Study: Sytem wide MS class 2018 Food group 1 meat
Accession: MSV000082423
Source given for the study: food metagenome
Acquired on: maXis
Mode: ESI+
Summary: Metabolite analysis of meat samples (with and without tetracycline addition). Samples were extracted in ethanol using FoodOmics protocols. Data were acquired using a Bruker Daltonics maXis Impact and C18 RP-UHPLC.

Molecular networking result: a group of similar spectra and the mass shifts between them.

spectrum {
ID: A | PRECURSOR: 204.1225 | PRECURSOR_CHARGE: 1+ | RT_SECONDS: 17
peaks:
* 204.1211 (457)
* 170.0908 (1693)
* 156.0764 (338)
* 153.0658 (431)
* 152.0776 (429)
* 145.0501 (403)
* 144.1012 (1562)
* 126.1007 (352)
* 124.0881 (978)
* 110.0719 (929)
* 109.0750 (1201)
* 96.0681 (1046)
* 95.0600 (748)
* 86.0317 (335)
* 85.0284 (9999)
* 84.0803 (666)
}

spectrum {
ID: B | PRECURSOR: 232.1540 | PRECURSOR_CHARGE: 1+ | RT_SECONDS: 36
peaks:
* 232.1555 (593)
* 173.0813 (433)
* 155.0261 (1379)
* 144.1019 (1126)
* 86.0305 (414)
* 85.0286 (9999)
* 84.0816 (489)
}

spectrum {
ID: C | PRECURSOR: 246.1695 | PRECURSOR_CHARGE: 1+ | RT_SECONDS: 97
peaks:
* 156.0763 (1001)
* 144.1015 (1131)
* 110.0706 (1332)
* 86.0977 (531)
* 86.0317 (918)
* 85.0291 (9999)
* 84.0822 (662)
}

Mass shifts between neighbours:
C vs B: delta m/z 14.0155, +CH2
B vs A: delta m/z 28.0315, +C2H4

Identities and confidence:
B: Main product ions: 144.1019 C7H14NO2+, 85.0286 C4H5O2+. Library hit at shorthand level: CAR 4:0 | C11H21NO4 | [M+H]+. Compound class: acylcarnitine.
C: Peaks explained: 144.1015 C7H14NO2+, 85.0291 C4H5O2+. The ion is C12H24NO4+.
A: The ion is C9H18NO4+.
